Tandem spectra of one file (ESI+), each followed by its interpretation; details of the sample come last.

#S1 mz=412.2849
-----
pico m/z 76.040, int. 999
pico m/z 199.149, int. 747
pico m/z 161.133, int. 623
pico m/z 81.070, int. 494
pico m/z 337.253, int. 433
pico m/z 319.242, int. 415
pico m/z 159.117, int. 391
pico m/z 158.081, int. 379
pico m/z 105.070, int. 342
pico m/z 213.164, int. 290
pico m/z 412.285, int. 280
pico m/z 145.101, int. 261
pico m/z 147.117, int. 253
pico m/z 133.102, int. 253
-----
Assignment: Level 3: related to the [M+H-2H2O]+ ion of Glycoursodeoxycholic acid, CC(CCC(=O)NCC(=O)O)C1CCC2C3C(O)CC4CC(O)CCC4(C)C3CCC12C, with -H2 (-2.0157 Da). Ion formula C26H38NO3+. The scaffold is a hypothesis. RT 224 s.
Peak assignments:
  76.040: C2H6NO2+
  81.070: C6H9+
  105.070: C8H9+
  133.102: C10H13+
  145.101: C11H13+
  147.117: C11H15+
  158.081: C7H12NO3+
  159.117: C12H15+
  161.133: C12H17+
  199.149: C15H19+
  213.164: C16H21+
  319.242: C24H31+
  337.253: C24H33O+
  412.285: precursor

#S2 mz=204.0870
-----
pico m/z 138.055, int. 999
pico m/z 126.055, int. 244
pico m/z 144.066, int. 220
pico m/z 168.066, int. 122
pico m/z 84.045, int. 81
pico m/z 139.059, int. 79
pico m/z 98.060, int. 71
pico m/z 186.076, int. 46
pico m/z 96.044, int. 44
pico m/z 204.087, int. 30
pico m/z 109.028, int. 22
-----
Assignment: Ion formula C8H14NO5+; adduct and structure open. Class: Organooxygen compounds. RT 209 s.
Peak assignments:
  84.045: C4H6NO+
  96.044: C5H6NO+
  98.060: C5H8NO+
  126.055: C6H8NO2+
  138.055: C7H8NO2+
  144.066: C6H10NO3+
  168.066: C8H10NO3+
  186.076: C8H12NO4+
  204.087: precursor

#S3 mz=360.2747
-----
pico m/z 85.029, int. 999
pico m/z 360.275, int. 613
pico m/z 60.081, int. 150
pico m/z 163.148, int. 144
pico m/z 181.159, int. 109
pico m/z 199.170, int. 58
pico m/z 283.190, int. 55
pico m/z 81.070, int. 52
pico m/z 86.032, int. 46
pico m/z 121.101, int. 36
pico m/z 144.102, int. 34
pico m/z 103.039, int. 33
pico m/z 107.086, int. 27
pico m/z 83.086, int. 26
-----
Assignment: [M+H]+ of CAR 12:0;O, C19H37NO5 (rule-based lipid annotation). The places of the oxygens and of any double bond are not determined. RT 221 s.
Peak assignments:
  60.081: C3H10N+
  81.070: C6H9+
  85.029: C4H5O2+
  163.148: C12H19+
  181.159: C12H21O+
  199.170: C12H23O2+
  283.190: C16H27O4+
  360.275: precursor

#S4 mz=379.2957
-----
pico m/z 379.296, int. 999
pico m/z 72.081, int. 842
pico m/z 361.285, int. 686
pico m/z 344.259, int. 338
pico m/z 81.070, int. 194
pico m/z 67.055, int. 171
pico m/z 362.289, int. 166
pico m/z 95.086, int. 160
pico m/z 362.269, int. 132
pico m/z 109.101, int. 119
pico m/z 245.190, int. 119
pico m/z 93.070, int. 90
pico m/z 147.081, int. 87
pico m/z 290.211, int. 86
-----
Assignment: Ion C22H39N2O3+, likely [M+H]+ of C22H38N2O3; structure open. RT 237 s.
Peak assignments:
  67.055: C5H7+
  72.081: C4H10N+
  81.070: C6H9+
  93.070: C7H9+
  95.086: C7H11+
  109.101: C8H13+
  147.081: C10H11O+
  245.190: C17H25O+
  290.211: C18H28NO2+
  344.259: C22H34NO2+
  361.285: C22H37N2O2+
  362.269: C22H36NO3+
  379.296: precursor

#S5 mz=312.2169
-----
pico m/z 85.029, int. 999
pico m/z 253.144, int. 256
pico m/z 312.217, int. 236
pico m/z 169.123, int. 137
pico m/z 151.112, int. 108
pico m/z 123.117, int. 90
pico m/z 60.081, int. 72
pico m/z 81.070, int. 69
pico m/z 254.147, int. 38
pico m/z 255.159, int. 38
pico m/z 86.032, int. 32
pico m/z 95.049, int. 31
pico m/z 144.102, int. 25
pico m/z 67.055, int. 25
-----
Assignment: acylcarnitine; CAR 10:2; C17H29NO4; [M+H]+. RT 229 s.
Peak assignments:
  60.081: C3H10N+
  81.070: C6H9+
  85.029: C4H5O2+
  123.117: C9H15+
  151.112: C10H15O+
  169.123: C10H17O2+
  253.144: C14H21O4+
  312.217: precursor

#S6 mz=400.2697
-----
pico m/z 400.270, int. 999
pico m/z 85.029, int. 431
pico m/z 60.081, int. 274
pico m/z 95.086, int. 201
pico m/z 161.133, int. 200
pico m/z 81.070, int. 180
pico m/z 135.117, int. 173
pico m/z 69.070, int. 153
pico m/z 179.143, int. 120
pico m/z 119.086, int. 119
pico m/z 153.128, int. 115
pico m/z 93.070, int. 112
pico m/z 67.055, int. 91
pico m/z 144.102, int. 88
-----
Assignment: CAR 14:2;O2, C21H37NO6, [M+H]+; acylcarnitine by its class-specific fragments. RT 213 s.
Peak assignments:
  60.081: C3H10N+
  67.055: C5H7+
  69.070: C5H9+
  81.070: C6H9+
  85.029: C4H5O2+
  93.070: C7H9+
  95.086: C7H11+
  119.086: C9H11+
  135.117: C10H15+
  144.102: C7H14NO2+
  153.128: C10H17O+
  161.133: C12H17+
  179.143: C12H19O+
  400.270: precursor

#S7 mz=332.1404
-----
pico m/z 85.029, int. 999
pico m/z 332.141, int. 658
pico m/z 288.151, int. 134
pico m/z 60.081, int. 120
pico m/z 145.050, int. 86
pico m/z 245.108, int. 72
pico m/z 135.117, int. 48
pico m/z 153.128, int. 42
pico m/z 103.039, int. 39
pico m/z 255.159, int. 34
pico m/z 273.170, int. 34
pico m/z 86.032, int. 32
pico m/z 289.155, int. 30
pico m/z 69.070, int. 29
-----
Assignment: Ion C17H19FN3O3+, likely [M+H]+ of C17H18FN3O3; structure open. RT 209 s.
Peak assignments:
  60.081: C3H10N+
  85.029: C4H5O2+
  135.117: C10H15+
  288.151: C16H19FN3O+
  332.141: precursor

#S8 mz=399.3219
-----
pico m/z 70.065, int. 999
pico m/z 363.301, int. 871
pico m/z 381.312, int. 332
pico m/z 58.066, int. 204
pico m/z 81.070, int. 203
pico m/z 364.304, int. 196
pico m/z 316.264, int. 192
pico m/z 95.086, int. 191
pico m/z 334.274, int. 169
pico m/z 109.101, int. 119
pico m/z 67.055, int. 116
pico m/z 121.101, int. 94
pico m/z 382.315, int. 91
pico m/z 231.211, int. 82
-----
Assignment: Ion formula C22H43N2O4+; adduct and structure open. RT 234 s.
Peak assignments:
  58.066: C3H8N+
  67.055: C5H7+
  70.065: C4H8N+
  81.070: C6H9+
  95.086: C7H11+
  109.101: C8H13+
  121.101: C9H13+
  316.264: C21H34NO+
  334.274: C21H36NO2+
  363.301: C22H39N2O2+
  381.312: C22H41N2O3+

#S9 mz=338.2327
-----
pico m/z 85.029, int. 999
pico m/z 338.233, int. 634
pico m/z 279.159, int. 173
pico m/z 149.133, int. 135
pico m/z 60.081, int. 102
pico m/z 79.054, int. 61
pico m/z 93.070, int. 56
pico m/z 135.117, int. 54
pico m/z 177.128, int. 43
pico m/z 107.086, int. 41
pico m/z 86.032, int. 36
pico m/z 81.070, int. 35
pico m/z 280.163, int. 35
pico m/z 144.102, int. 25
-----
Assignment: CAR 12:3, C19H31NO4, [M+H]+; acylcarnitine by its class-specific fragments. RT 225 s.
Peak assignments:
  60.081: C3H10N+
  79.054: C6H7+
  85.029: C4H5O2+
  93.070: C7H9+
  107.086: C8H11+
  135.117: C10H15+
  149.133: C11H17+
  177.128: C12H17O+
  279.159: C16H23O4+
  338.233: precursor

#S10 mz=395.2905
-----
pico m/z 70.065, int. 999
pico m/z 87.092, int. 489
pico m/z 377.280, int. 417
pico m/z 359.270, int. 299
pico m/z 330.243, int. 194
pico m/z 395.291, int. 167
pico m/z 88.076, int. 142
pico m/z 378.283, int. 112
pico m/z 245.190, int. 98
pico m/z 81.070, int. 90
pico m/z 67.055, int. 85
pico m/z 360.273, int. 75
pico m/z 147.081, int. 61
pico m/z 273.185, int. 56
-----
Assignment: Ion C22H39N2O4+, likely [M+H]+ of C22H38N2O4; structure open. RT 231 s.
Peak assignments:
  67.055: C5H7+
  70.065: C4H8N+
  81.070: C6H9+
  87.092: C4H11N2+
  88.076: C4H10NO+
  147.081: C10H11O+
  245.190: C17H25O+
  330.243: C21H32NO2+
  359.270: C22H35N2O2+
  377.280: C22H37N2O3+
  395.291: precursor

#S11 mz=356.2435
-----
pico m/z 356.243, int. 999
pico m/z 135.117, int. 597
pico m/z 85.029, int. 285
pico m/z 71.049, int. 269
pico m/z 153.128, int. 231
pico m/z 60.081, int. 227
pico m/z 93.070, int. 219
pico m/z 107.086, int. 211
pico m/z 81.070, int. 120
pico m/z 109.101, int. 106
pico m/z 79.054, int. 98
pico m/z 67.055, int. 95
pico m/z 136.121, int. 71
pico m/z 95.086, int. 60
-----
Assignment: acylcarnitine; CAR 12:2;O; C19H33NO5; [M+H]+. The places of the oxygens and of any double bond are not determined. RT 214 s.
Peak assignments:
  60.081: C3H10N+
  67.055: C5H7+
  71.049: C4H7O+
  79.054: C6H7+
  81.070: C6H9+
  85.029: C4H5O2+
  93.070: C7H9+
  95.086: C7H11+
  107.086: C8H11+
  109.101: C8H13+
  135.117: C10H15+
  153.128: C10H17O+
  356.243: precursor

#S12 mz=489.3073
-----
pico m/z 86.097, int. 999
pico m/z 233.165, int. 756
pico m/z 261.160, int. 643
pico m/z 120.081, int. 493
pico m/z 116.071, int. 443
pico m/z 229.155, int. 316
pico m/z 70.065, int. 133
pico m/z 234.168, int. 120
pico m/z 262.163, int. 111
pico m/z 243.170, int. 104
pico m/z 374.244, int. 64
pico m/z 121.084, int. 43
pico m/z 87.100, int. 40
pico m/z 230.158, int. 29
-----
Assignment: Ion C26H41N4O5+, likely [M+H]+ of C26H40N4O5; structure open. Class: Polypeptides. RT 204 s.
Peak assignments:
  70.065: C4H8N+
  86.097: C5H12N+
  116.071: C5H10NO2+
  120.081: C8H10N+
  229.155: C11H21N2O3+
  233.165: C14H21N2O+
  243.170: C12H23N2O3+
  261.160: C15H21N2O2+
  374.244: C21H32N3O3+
Structure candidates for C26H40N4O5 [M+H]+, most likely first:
  CCC(C)C(N)C(=O)NC(Cc1ccccc1)C(=O)NC(C(=O)N1CCCC1C(=O)O)C(C)CC (in silico) 0.09
  CCC(C)C(N)C(=O)NC(Cc1ccccc1)C(=O)NC(CC(C)C)C(=O)N1CCCC1C(=O)O (in silico) 0.03
  CCC(C)C(NC(=O)C(Cc1ccccc1)NC(=O)C(N)CC(C)C)C(=O)N1CCCC1C(=O)O (in silico) 0.03
  other 0.85

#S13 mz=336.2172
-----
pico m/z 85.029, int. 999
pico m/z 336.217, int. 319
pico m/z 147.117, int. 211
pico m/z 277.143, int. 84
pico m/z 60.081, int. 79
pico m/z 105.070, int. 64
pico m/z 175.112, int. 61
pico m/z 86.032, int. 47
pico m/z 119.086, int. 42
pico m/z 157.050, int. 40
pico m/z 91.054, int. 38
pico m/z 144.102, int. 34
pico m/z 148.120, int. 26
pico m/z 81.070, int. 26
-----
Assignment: Ion formula C19H30NO4+; adduct and structure open. RT 212 s.
Peak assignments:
  60.081: C3H10N+
  85.029: C4H5O2+
  105.070: C8H9+
  119.086: C9H11+
  147.117: C11H15+
  175.112: C12H15O+
  277.143: C16H21O4+
  336.217: precursor

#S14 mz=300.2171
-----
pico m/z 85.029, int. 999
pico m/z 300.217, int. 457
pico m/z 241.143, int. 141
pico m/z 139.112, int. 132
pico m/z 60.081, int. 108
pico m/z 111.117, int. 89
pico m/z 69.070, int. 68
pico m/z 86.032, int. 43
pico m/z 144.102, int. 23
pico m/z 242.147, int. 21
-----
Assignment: Fragments are those of a acylcarnitine. Mass fits CAR 9:1, C16H29NO4, as [M+H]+. RT 202 s.
Peak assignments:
  60.081: C3H10N+
  69.070: C5H9+
  85.029: C4H5O2+
  111.117: C8H15+
  139.112: C9H15O+
  241.143: C13H21O4+
  300.217: precursor

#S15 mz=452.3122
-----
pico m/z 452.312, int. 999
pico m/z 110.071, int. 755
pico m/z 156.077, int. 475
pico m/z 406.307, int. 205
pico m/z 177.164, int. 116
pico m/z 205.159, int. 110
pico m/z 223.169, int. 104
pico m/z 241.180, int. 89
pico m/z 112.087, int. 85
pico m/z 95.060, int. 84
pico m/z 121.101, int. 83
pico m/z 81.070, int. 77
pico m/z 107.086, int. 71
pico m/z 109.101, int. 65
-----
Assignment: Ion C24H42N3O5+, likely [M+H]+ of C24H41N3O5; structure open. RT 215 s.
Peak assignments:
  81.070: C6H9+
  95.060: C5H7N2+
  107.086: C8H11+
  109.101: C8H13+
  110.071: C5H8N3+
  112.087: C5H10N3+
  121.101: C9H13+
  156.077: C6H10N3O2+
  177.164: C13H21+
  205.159: C14H21O+
  223.169: C14H23O2+
  241.180: C14H25O3+
  406.307: C23H40N3O3+
  452.312: precursor
Structure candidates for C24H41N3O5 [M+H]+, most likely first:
  O=C(O)CCCCCCCCCCCCCCCCC(=O)NC(Cc1cnc[nH]1)C(=O)O (in silico) 0.11
  other 0.89

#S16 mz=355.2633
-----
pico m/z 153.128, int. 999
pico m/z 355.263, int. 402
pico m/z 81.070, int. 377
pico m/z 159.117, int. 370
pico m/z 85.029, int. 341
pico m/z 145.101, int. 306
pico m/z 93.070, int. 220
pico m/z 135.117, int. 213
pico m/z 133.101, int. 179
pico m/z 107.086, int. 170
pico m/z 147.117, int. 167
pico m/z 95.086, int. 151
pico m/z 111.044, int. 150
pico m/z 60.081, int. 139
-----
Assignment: Ion formula C24H35O2+; adduct and structure open. Class: Steroids and steroid derivatives. RT 228 s.
Peak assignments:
  81.070: C6H9+
  85.029: C4H5O2+
  93.070: C7H9+
  95.086: C7H11+
  107.086: C8H11+
  111.044: C6H7O2+
  133.101: C10H13+
  135.117: C10H15+
  145.101: C11H13+
  147.117: C11H15+
  153.128: C10H17O+
  159.117: C12H15+
  355.263: precursor

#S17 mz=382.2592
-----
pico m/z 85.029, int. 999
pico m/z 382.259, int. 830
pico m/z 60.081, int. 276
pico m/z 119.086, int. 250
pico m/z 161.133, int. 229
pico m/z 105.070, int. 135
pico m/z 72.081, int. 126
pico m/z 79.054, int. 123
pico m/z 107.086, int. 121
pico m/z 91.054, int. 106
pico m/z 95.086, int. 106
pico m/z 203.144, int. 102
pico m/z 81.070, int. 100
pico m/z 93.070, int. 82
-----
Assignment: Lipid: CAR 14:3;O (C21H35NO5, [M+H]+). RT 218 s.
Peak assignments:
  60.081: C3H10N+
  72.081: C4H10N+
  79.054: C6H7+
  81.070: C6H9+
  85.029: C4H5O2+
  91.054: C7H7+
  93.070: C7H9+
  95.086: C7H11+
  105.070: C8H9+
  107.086: C8H11+
  119.086: C9H11+
  161.133: C12H17+
  203.144: C14H19O+
  382.259: precursor

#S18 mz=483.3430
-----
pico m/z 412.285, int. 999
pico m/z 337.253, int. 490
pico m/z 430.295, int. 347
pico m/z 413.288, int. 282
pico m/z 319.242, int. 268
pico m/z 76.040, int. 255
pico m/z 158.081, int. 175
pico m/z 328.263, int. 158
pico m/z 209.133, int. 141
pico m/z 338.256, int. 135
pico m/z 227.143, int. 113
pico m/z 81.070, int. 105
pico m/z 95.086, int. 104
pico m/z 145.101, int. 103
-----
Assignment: Level 3: C26H43NO6 | [M+NH4]+ | glycocholic acid or isomer | CC(CCC(O)=NCC(=O)O)C1CCC2C3C(O)CC4CC(O)CCC4(C)C3CC(O)C12C. Compound class: Lipids and lipid-like molecules / Steroids and steroid derivatives. RT 236 s.
Peak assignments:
  76.040: C2H6NO2+
  81.070: C6H9+
  95.086: C7H11+
  145.101: C11H13+
  158.081: C7H12NO3+
  209.133: C16H17+
  227.143: C16H19O+
  319.242: C24H31+
  337.253: C24H33O+
  412.285: C26H38NO3+
  430.295: C26H40NO4+

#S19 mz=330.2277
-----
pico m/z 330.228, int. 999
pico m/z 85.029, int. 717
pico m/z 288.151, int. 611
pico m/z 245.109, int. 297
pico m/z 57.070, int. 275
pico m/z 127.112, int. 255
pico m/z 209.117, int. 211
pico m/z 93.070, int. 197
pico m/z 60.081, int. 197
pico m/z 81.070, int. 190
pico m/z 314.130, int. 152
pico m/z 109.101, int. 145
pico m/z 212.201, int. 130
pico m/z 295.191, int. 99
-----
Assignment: [M+H]+ of CAR 10:1;O, C17H31NO5 (rule-based lipid annotation). RT 216 s.
Peak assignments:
  57.070: C4H9+
  60.081: C3H10N+
  81.070: C6H9+
  85.029: C4H5O2+
  93.070: C7H9+
  109.101: C8H13+
  127.112: C8H15O+
  212.201: C13H26NO+
  295.191: C17H27O4+
  330.228: precursor

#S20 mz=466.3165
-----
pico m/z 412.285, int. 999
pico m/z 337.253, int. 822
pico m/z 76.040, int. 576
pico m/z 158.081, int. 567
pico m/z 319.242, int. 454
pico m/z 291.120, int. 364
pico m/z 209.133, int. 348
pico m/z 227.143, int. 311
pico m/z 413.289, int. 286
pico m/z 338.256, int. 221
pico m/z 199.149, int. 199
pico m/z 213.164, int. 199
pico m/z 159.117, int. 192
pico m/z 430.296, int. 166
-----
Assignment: [M+H]+ of glycocholic acid (C26H43NO6); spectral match. CC(CCC(O)=NCC(=O)O)C1CCC2C3C(O)CC4CC(O)CCC4(C)C3CC(O)C12C. Class: Steroids and steroid derivatives. RT 236 s.
Peak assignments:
  76.040: C2H6NO2+
  158.081: C7H12NO3+ from *C(C)CCC(O)=NCC(=O)O
  159.117: C12H15+
  199.149: C15H19+
  209.133: C16H17+
  213.164: C16H21+
  227.143: C16H19O+
  319.242: C24H31+
  337.253: C24H33O+
  412.285: C26H38NO3+
  430.296: C26H40NO4+

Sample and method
Species: Homo sapiens
Mass spectrometer: Q Exactive
Preparation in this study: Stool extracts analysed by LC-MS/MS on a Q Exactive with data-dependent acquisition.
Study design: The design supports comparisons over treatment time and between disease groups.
This injection: clinical group: Crohn's disease; time: week 14; material: feces
Project: Untargeted Metabolomics Samples UCSD
